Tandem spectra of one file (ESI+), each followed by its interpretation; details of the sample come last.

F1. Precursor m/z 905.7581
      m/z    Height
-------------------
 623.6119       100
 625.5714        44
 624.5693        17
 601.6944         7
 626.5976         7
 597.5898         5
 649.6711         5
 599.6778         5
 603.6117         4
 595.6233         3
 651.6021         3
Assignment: Not annotated. Elutes at 4209 s.

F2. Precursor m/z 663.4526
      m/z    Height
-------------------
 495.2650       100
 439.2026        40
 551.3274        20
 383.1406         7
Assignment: Tris(2,4-di-tert-butylphenyl)phosphate, C42H63O4P, [M+H]+, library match (level 2). SMILES CC(C)(C)c1ccc(OP(=O)(Oc2ccc(C(C)(C)C)cc2C(C)(C)C)Oc2ccc(C(C)(C)C)cc2C(C)(C)C)c(C(C)(C)C)c1. Class: Organic acids and derivatives / Organic phosphoric acids and derivatives. Elutes at 4144 s.
Assigned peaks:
- m/z 383.1406 C22H24O4P+
- m/z 439.2026 C26H32O4P+
- m/z 495.2650 C30H40O4P+
- m/z 551.3274 C34H48O4P+

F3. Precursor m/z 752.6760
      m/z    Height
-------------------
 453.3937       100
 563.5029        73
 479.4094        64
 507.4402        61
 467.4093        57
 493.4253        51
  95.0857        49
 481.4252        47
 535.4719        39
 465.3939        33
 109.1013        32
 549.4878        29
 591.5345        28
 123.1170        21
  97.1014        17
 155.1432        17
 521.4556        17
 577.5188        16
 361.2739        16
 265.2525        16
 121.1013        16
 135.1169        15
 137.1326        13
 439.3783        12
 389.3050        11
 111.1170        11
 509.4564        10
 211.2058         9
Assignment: Lipid: TG 43:1 (C46H86O6, [M+NH4]+). Elutes at 4032 s.
Assigned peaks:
- m/z 95.0857 C7H11+
- m/z 97.1014 C7H13+
- m/z 109.1013 C8H13+
- m/z 111.1170 C8H15+
- m/z 121.1013 C9H13+
- m/z 123.1170 C9H15+
- m/z 135.1169 C10H15+
- m/z 137.1326 C10H17+
- m/z 155.1432 C10H19O+
- m/z 211.2058 C14H27O+
- m/z 265.2525 C18H33O+
- m/z 361.2739 C23H37O3+
- m/z 389.3050 C25H41O3+
- m/z 439.3783 C27H51O4+
- m/z 453.3937 C28H53O4+
- m/z 465.3939 C29H53O4+
- m/z 467.4093 C29H55O4+
- m/z 479.4094 C30H55O4+
- m/z 481.4252 C30H57O4+
- m/z 493.4253 C31H57O4+
- m/z 507.4402 C32H59O4+
- m/z 509.4564 C32H61O4+
- m/z 521.4556 C33H61O4+
- m/z 535.4719 C34H63O4+
- m/z 549.4878 C35H65O4+
- m/z 563.5029 C36H67O4+
- m/z 577.5188 C37H69O4+
- m/z 591.5345 C38H71O4+

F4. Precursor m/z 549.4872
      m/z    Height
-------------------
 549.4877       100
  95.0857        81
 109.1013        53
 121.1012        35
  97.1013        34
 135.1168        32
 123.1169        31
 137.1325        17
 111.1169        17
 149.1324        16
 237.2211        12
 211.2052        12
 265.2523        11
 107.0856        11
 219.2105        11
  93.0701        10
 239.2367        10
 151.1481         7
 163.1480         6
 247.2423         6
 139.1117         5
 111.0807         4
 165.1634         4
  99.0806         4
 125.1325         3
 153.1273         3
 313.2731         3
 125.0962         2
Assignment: Ion formula C35H65O4+; adduct and structure open. Class: Glycerolipids. Elutes at 4198 s.
Assigned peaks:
- m/z 93.0701 C7H9+
- m/z 95.0857 C7H11+
- m/z 97.1013 C7H13+
- m/z 99.0806 C6H11O+
- m/z 107.0856 C8H11+
- m/z 109.1013 C8H13+
- m/z 111.0807 C7H11O+
- m/z 111.1169 C8H15+
- m/z 121.1012 C9H13+
- m/z 123.1169 C9H15+
- m/z 125.1325 C9H17+
- m/z 135.1168 C10H15+
- m/z 137.1325 C10H17+
- m/z 139.1117 C9H15O+
- m/z 149.1324 C11H17+
- m/z 151.1481 C11H19+
- m/z 153.1273 C10H17O+
- m/z 163.1480 C12H19+
- m/z 165.1634 C12H21+
- m/z 211.2052 C14H27O+
- m/z 219.2105 C16H27+
- m/z 237.2211 C16H29O+
- m/z 239.2367 C16H31O+
- m/z 247.2423 C18H31+
- m/z 265.2523 C18H33O+
- m/z 549.4877 precursor

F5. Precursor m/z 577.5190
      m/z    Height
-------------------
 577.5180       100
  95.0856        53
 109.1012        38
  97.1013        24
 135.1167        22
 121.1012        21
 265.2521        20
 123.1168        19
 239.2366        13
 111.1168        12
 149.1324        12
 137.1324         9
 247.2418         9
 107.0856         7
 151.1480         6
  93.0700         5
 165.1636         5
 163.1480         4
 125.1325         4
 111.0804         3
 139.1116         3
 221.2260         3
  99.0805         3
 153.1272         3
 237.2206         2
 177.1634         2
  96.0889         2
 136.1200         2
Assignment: Ion formula C37H69O4+; adduct and structure open. Class: Glycerolipids. Elutes at 4138 s.
Assigned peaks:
- m/z 93.0700 C7H9+
- m/z 95.0856 C7H11+
- m/z 97.1013 C7H13+
- m/z 99.0805 C6H11O+
- m/z 107.0856 C8H11+
- m/z 109.1012 C8H13+
- m/z 111.0804 C7H11O+
- m/z 111.1168 C8H15+
- m/z 121.1012 C9H13+
- m/z 123.1168 C9H15+
- m/z 125.1325 C9H17+
- m/z 135.1167 C10H15+
- m/z 137.1324 C10H17+
- m/z 139.1116 C9H15O+
- m/z 149.1324 C11H17+
- m/z 151.1480 C11H19+
- m/z 153.1272 C10H17O+
- m/z 163.1480 C12H19+
- m/z 165.1636 C12H21+
- m/z 177.1634 C13H21+
- m/z 221.2260 C16H29+
- m/z 237.2206 C16H29O+
- m/z 239.2366 C16H31O+
- m/z 247.2418 C18H31+
- m/z 265.2521 C18H33O+
- m/z 577.5180 precursor

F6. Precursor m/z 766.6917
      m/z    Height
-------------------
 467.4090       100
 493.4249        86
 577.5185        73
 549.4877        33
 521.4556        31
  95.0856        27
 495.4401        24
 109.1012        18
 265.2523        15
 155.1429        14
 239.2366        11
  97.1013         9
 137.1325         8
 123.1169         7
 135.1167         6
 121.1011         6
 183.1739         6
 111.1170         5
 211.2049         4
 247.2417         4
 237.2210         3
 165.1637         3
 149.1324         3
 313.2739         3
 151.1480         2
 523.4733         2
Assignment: Lipid: TG 44:1 (C47H88O6, [M+NH4]+). Elutes at 4070 s.
Assigned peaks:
- m/z 95.0856 C7H11+
- m/z 97.1013 C7H13+
- m/z 109.1012 C8H13+
- m/z 111.1170 C8H15+
- m/z 121.1011 C9H13+
- m/z 123.1169 C9H15+
- m/z 135.1167 C10H15+
- m/z 137.1325 C10H17+
- m/z 155.1429 C10H19O+
- m/z 183.1739 C12H23O+
- m/z 211.2049 C14H27O+
- m/z 239.2366 C16H31O+
- m/z 247.2417 C18H31+
- m/z 265.2523 C18H33O+
- m/z 467.4090 C29H55O4+
- m/z 493.4249 C31H57O4+
- m/z 495.4401 C31H59O4+
- m/z 521.4556 C33H61O4+
- m/z 549.4877 C35H65O4+
- m/z 577.5185 C37H69O4+

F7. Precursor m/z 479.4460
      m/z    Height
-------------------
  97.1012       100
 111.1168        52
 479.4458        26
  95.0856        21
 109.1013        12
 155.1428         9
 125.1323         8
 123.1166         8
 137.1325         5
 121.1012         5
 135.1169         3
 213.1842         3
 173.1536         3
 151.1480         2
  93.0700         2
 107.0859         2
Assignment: Best ion formula, uncertain: C31H59O3+. Elutes at 4170 s.
Assigned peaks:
- m/z 95.0856 C7H11+
- m/z 97.1012 C7H13+
- m/z 109.1013 C8H13+
- m/z 111.1168 C8H15+
- m/z 121.1012 C9H13+
- m/z 123.1166 C9H15+
- m/z 125.1323 C9H17+
- m/z 137.1325 C10H17+
- m/z 155.1428 C10H19O+
- m/z 479.4458 precursor

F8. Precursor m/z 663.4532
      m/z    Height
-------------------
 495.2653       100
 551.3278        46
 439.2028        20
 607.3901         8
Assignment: Neutral formula C42H63O4P ([M+H]+); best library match Tris(2,4-di-tert-butylphenyl)phosphate, SMILES CC(C)(C)c1ccc(OP(=O)(Oc2ccc(C(C)(C)C)cc2C(C)(C)C)Oc2ccc(C(C)(C)C)cc2C(C)(C)C)c(C(C)(C)C)c1. Belongs to Organic phosphoric acids and derivatives. Elutes at 4212 s.
Assigned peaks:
- m/z 439.2028 C26H32O4P+
- m/z 495.2653 C30H40O4P+
- m/z 551.3278 C34H48O4P+
- m/z 607.3901 C38H56O4P+

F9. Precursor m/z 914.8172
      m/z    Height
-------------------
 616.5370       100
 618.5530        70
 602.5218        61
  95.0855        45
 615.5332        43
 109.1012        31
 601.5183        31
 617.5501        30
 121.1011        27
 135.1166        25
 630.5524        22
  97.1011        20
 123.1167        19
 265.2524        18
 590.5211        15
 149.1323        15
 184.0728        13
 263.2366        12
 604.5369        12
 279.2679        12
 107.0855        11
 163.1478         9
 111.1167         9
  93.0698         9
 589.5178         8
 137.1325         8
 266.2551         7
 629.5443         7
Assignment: [M+NH4]+ of TG 55:4, C58H104O6 (rule-based lipid annotation). Elutes at 4224 s.
Assigned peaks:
- m/z 93.0698 C7H9+
- m/z 95.0855 C7H11+
- m/z 97.1011 C7H13+
- m/z 107.0855 C8H11+
- m/z 109.1012 C8H13+
- m/z 111.1167 C8H15+
- m/z 121.1011 C9H13+
- m/z 123.1167 C9H15+
- m/z 135.1166 C10H15+
- m/z 137.1325 C10H17+
- m/z 149.1323 C11H17+
- m/z 163.1478 C12H19+
- m/z 263.2366 C18H31O+
- m/z 265.2524 C18H33O+
- m/z 279.2679 C19H35O+
- m/z 589.5178 C38H69O4+
- m/z 601.5183 C39H69O4+
- m/z 615.5332 C40H71O4+
- m/z 617.5501 C40H73O4+

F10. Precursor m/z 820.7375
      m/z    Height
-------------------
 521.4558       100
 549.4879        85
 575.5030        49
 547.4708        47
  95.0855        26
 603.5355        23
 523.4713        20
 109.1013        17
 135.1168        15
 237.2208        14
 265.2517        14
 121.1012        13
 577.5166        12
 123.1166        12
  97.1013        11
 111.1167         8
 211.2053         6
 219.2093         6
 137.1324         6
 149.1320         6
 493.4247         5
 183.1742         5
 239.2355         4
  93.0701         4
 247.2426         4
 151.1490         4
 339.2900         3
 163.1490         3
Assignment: Lipid: TG 48:2 (C51H94O6, [M+NH4]+). Elutes at 4142 s.
Assigned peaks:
- m/z 93.0701 C7H9+
- m/z 95.0855 C7H11+
- m/z 97.1013 C7H13+
- m/z 109.1013 C8H13+
- m/z 111.1167 C8H15+
- m/z 121.1012 C9H13+
- m/z 123.1166 C9H15+
- m/z 135.1168 C10H15+
- m/z 137.1324 C10H17+
- m/z 149.1320 C11H17+
- m/z 183.1742 C12H23O+
- m/z 211.2053 C14H27O+
- m/z 237.2208 C16H29O+
- m/z 247.2426 C18H31+
- m/z 265.2517 C18H33O+
- m/z 493.4247 C31H57O4+
- m/z 521.4558 C33H61O4+
- m/z 523.4713 C33H63O4+
- m/z 547.4708 C35H63O4+
- m/z 549.4879 C35H65O4+
- m/z 575.5030 C37H67O4+
- m/z 577.5166 C37H69O4+
- m/z 603.5355 C39H71O4+

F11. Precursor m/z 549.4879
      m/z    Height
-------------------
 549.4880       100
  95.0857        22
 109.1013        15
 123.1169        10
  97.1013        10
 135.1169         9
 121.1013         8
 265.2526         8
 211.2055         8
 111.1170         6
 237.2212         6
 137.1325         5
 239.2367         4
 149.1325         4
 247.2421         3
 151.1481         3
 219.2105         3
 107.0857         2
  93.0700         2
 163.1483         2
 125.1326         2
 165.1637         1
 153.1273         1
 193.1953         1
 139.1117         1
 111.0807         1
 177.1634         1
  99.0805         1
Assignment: Ion formula C35H65O4+; adduct and structure open. Class: Glycerolipids. Elutes at 4136 s.
Assigned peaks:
- m/z 93.0700 C7H9+
- m/z 95.0857 C7H11+
- m/z 97.1013 C7H13+
- m/z 107.0857 C8H11+
- m/z 109.1013 C8H13+
- m/z 111.0807 C7H11O+
- m/z 111.1170 C8H15+
- m/z 121.1013 C9H13+
- m/z 123.1169 C9H15+
- m/z 125.1326 C9H17+
- m/z 135.1169 C10H15+
- m/z 137.1325 C10H17+
- m/z 139.1117 C9H15O+
- m/z 149.1325 C11H17+
- m/z 151.1481 C11H19+
- m/z 153.1273 C10H17O+
- m/z 163.1483 C12H19+
- m/z 165.1637 C12H21+
- m/z 177.1634 C13H21+
- m/z 193.1953 C14H25+
- m/z 211.2055 C14H27O+
- m/z 219.2105 C16H27+
- m/z 237.2212 C16H29O+
- m/z 239.2367 C16H31O+
- m/z 247.2421 C18H31+
- m/z 265.2526 C18H33O+
- m/z 549.4880 precursor

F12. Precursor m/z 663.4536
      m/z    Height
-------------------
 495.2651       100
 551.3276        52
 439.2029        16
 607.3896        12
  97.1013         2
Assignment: Putatively Tris(2,4-di-tert-butylphenyl)phosphate (C42H63O4P, [M+H]+): c1(C(C)(C)C)cc(C(C)(C)C)ccc1OP(=O)(Oc1ccc(C(C)(C)C)cc1C(C)(C)C)Oc1ccc(C(C)(C)C)cc1C(C)(C)C. Class: Organic acids and derivatives / Organic phosphoric acids and derivatives. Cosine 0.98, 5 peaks. Elutes at 4076 s.
Assigned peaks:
- m/z 439.2029 C26H32O4P+
- m/z 495.2651 C30H40O4P+
- m/z 551.3276 C34H48O4P+
- m/z 607.3896 C38H56O4P+

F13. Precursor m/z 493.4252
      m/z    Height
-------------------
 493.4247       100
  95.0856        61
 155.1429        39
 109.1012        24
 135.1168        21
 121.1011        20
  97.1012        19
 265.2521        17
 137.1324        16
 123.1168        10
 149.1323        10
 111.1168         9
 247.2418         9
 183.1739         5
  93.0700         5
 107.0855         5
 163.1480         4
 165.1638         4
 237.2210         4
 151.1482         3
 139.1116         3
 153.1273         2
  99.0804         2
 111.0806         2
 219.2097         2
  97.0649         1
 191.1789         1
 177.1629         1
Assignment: Ion formula C31H57O4+; adduct and structure open. Class: Glycerolipids. Elutes at 4075 s.
Assigned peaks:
- m/z 93.0700 C7H9+
- m/z 95.0856 C7H11+
- m/z 97.1012 C7H13+
- m/z 107.0855 C8H11+
- m/z 109.1012 C8H13+
- m/z 111.1168 C8H15+
- m/z 121.1011 C9H13+
- m/z 123.1168 C9H15+
- m/z 135.1168 C10H15+
- m/z 137.1324 C10H17+
- m/z 139.1116 C9H15O+
- m/z 149.1323 C11H17+
- m/z 151.1482 C11H19+
- m/z 155.1429 C10H19O+
- m/z 163.1480 C12H19+
- m/z 165.1638 C12H21+
- m/z 183.1739 C12H23O+
- m/z 237.2210 C16H29O+
- m/z 247.2418 C18H31+
- m/z 265.2521 C18H33O+
- m/z 493.4247 precursor

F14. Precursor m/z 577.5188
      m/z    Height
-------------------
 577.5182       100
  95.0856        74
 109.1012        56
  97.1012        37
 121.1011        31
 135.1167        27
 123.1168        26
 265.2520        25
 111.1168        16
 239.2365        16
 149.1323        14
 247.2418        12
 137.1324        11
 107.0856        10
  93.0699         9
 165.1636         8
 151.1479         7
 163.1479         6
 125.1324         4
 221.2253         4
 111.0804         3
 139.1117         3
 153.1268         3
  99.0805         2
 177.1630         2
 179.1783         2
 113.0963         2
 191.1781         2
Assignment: Ion formula C37H69O4+; adduct and structure open. Class: Glycerolipids. Elutes at 4075 s.
Assigned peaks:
- m/z 93.0699 C7H9+
- m/z 95.0856 C7H11+
- m/z 97.1012 C7H13+
- m/z 107.0856 C8H11+
- m/z 109.1012 C8H13+
- m/z 111.0804 C7H11O+
- m/z 111.1168 C8H15+
- m/z 121.1011 C9H13+
- m/z 123.1168 C9H15+
- m/z 125.1324 C9H17+
- m/z 135.1167 C10H15+
- m/z 137.1324 C10H17+
- m/z 139.1117 C9H15O+
- m/z 149.1323 C11H17+
- m/z 151.1479 C11H19+
- m/z 163.1479 C12H19+
- m/z 165.1636 C12H21+
- m/z 221.2253 C16H29+
- m/z 239.2365 C16H31O+
- m/z 247.2418 C18H31+
- m/z 265.2520 C18H33O+
- m/z 577.5182 precursor

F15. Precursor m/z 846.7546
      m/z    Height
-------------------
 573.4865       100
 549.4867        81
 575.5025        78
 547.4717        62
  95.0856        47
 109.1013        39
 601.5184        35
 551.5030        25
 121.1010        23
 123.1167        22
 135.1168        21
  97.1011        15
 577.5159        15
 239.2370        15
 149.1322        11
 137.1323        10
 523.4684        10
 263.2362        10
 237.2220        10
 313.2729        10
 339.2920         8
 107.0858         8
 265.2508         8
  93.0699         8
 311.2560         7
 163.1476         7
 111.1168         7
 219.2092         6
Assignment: [M+NH4]+ of TG 50:3, C53H96O6 (rule-based lipid annotation). Only the total of carbons and double bonds is known. Elutes at 4159 s.
Assigned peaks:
- m/z 93.0699 C7H9+
- m/z 95.0856 C7H11+
- m/z 97.1011 C7H13+
- m/z 107.0858 C8H11+
- m/z 109.1013 C8H13+
- m/z 111.1168 C8H15+
- m/z 121.1010 C9H13+
- m/z 123.1167 C9H15+
- m/z 135.1168 C10H15+
- m/z 137.1323 C10H17+
- m/z 149.1322 C11H17+
- m/z 163.1476 C12H19+
- m/z 237.2220 C16H29O+
- m/z 239.2370 C16H31O+
- m/z 263.2362 C18H31O+
- m/z 313.2729 C19H37O3+
- m/z 547.4717 C35H63O4+
- m/z 549.4867 C35H65O4+
- m/z 551.5030 C35H67O4+
- m/z 573.4865 C37H65O4+
- m/z 575.5025 C37H67O4+
- m/z 577.5159 C37H69O4+
- m/z 601.5184 C39H69O4+

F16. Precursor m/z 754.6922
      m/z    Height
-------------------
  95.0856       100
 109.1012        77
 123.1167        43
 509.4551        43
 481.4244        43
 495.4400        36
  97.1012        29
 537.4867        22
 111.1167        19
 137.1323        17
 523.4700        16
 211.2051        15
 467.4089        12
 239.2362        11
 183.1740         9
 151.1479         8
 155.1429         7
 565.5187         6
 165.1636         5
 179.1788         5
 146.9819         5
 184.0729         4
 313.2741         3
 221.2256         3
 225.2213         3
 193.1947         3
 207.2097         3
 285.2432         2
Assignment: [M+NH4]+ of TG 43:0, C46H88O6 (rule-based lipid annotation). Only the total of carbons and double bonds is known. Elutes at 4088 s.
Assigned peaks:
- m/z 95.0856 C7H11+
- m/z 97.1012 C7H13+
- m/z 109.1012 C8H13+
- m/z 111.1167 C8H15+
- m/z 123.1167 C9H15+
- m/z 137.1323 C10H17+
- m/z 151.1479 C11H19+
- m/z 155.1429 C10H19O+
- m/z 165.1636 C12H21+
- m/z 179.1788 C13H23+
- m/z 183.1740 C12H23O+
- m/z 211.2051 C14H27O+
- m/z 239.2362 C16H31O+
- m/z 467.4089 C29H55O4+
- m/z 481.4244 C30H57O4+
- m/z 495.4400 C31H59O4+
- m/z 509.4551 C32H61O4+
- m/z 523.4700 C33H63O4+
- m/z 537.4867 C34H65O4+
- m/z 565.5187 C36H69O4+

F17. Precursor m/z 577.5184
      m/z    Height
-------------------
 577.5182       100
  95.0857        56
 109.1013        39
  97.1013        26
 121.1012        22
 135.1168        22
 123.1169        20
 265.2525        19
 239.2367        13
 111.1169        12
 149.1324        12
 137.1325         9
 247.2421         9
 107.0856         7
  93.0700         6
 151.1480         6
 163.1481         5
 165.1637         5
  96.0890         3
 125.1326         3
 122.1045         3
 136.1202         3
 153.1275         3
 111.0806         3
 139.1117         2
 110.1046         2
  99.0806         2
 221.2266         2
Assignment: Ion formula C37H69O4+; adduct and structure open. Class: Glycerolipids. Elutes at 4198 s.
Assigned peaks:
- m/z 93.0700 C7H9+
- m/z 95.0857 C7H11+
- m/z 97.1013 C7H13+
- m/z 99.0806 C6H11O+
- m/z 107.0856 C8H11+
- m/z 109.1013 C8H13+
- m/z 111.0806 C7H11O+
- m/z 111.1169 C8H15+
- m/z 121.1012 C9H13+
- m/z 123.1169 C9H15+
- m/z 125.1326 C9H17+
- m/z 135.1168 C10H15+
- m/z 137.1325 C10H17+
- m/z 139.1117 C9H15O+
- m/z 149.1324 C11H17+
- m/z 151.1480 C11H19+
- m/z 153.1275 C10H17O+
- m/z 163.1481 C12H19+
- m/z 165.1637 C12H21+
- m/z 221.2266 C16H29+
- m/z 239.2367 C16H31O+
- m/z 247.2421 C18H31+
- m/z 265.2525 C18H33O+
- m/z 577.5182 precursor

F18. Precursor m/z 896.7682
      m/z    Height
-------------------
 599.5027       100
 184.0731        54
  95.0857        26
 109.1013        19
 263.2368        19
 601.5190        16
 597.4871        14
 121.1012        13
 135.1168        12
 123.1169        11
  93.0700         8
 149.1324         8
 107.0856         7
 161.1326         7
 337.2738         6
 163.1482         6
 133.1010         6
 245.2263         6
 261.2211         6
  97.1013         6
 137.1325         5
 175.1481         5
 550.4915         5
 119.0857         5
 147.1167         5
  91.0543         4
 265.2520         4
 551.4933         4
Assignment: triacylglycerol; TG 54:6; C57H98O6; [M+NH4]+. Elutes at 4116 s.
Assigned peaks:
- m/z 91.0543 C7H7+
- m/z 93.0700 C7H9+
- m/z 95.0857 C7H11+
- m/z 97.1013 C7H13+
- m/z 107.0856 C8H11+
- m/z 109.1013 C8H13+
- m/z 119.0857 C9H11+
- m/z 121.1012 C9H13+
- m/z 123.1169 C9H15+
- m/z 133.1010 C10H13+
- m/z 135.1168 C10H15+
- m/z 137.1325 C10H17+
- m/z 147.1167 C11H15+
- m/z 149.1324 C11H17+
- m/z 161.1326 C12H17+
- m/z 163.1482 C12H19+
- m/z 175.1481 C13H19+
- m/z 245.2263 C18H29+
- m/z 261.2211 C18H29O+
- m/z 263.2368 C18H31O+
- m/z 337.2738 C21H37O3+
- m/z 597.4871 C39H65O4+
- m/z 599.5027 C39H67O4+
- m/z 601.5190 C39H69O4+

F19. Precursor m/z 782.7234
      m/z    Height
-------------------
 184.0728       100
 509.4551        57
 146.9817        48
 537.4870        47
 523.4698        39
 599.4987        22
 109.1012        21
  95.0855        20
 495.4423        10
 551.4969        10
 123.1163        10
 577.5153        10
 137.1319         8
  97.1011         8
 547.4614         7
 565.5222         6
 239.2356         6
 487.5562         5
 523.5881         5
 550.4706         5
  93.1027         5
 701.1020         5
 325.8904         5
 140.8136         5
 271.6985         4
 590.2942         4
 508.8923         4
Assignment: triacylglycerol; TG 45:0; C48H92O6; [M+NH4]+. Elutes at 4148 s.
Assigned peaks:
- m/z 95.0855 C7H11+
- m/z 97.1011 C7H13+
- m/z 109.1012 C8H13+
- m/z 123.1163 C9H15+
- m/z 137.1319 C10H17+
- m/z 495.4423 C31H59O4+
- m/z 509.4551 C32H61O4+
- m/z 523.4698 C33H63O4+
- m/z 537.4870 C34H65O4+

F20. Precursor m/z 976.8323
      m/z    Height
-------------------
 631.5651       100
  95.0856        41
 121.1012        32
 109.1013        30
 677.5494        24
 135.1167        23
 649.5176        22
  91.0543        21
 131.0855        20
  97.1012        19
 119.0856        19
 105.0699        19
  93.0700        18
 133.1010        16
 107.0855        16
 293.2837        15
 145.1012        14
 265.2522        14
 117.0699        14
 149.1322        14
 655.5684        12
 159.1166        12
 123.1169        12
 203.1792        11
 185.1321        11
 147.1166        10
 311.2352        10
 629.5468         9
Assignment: Lipid: TG 60:8 (C63H106O6, [M+NH4]+). Elutes at 4226 s.
Assigned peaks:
- m/z 91.0543 C7H7+
- m/z 93.0700 C7H9+
- m/z 95.0856 C7H11+
- m/z 97.1012 C7H13+
- m/z 105.0699 C8H9+
- m/z 107.0855 C8H11+
- m/z 109.1013 C8H13+
- m/z 117.0699 C9H9+
- m/z 119.0856 C9H11+
- m/z 121.1012 C9H13+
- m/z 123.1169 C9H15+
- m/z 131.0855 C10H11+
- m/z 133.1010 C10H13+
- m/z 135.1167 C10H15+
- m/z 145.1012 C11H13+
- m/z 147.1166 C11H15+
- m/z 149.1322 C11H17+
- m/z 159.1166 C12H15+
- m/z 185.1321 C14H17+
- m/z 203.1792 C15H23+
- m/z 265.2522 C18H33O+
- m/z 293.2837 C20H37O+
- m/z 631.5651 C41H75O4+
- m/z 649.5176 C43H69O4+
- m/z 677.5494 C45H73O4+

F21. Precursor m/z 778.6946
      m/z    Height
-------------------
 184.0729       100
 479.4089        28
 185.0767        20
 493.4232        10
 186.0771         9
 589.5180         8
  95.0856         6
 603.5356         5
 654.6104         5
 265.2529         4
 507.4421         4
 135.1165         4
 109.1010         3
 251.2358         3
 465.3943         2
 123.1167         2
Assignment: [M+NH4]+ of TG 45:2, C48H88O6 (rule-based lipid annotation). Elutes at 4047 s.
Assigned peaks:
- m/z 95.0856 C7H11+
- m/z 265.2529 C18H33O+
- m/z 479.4089 C30H55O4+
- m/z 493.4232 C31H57O4+
- m/z 589.5180 C38H69O4+
- m/z 603.5356 C39H71O4+

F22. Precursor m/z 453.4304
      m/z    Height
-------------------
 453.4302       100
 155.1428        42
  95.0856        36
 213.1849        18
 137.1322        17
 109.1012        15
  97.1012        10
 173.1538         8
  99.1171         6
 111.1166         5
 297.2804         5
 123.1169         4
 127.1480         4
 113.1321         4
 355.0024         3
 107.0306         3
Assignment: Best ion formula, uncertain: C29H57O3+. Elutes at 4170 s.
Assigned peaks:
- m/z 95.0856 C7H11+
- m/z 97.1012 C7H13+
- m/z 99.1171 C7H15+
- m/z 109.1012 C8H13+
- m/z 111.1166 C8H15+
- m/z 113.1321 C8H17+
- m/z 123.1169 C9H15+
- m/z 127.1480 C9H19+
- m/z 137.1322 C10H17+
- m/z 155.1428 C10H19O+
- m/z 173.1538 C10H21O2+
- m/z 213.1849 C13H25O2+
- m/z 453.4302 precursor

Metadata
Source: Homo sapiens
Mass spectrometer: LTQ Orbitrap Velos
Sample metadata: extract: MPLEx chloroform/methanol, organic phase (lipids); time: 12 h; strain: Calu-3; method: lipidomics LC-MS/MS, positive mode, C18 column, LTQ Orbitrap Velos; treatment: mock infection; material: cultured lung cells, lipid extract
Study: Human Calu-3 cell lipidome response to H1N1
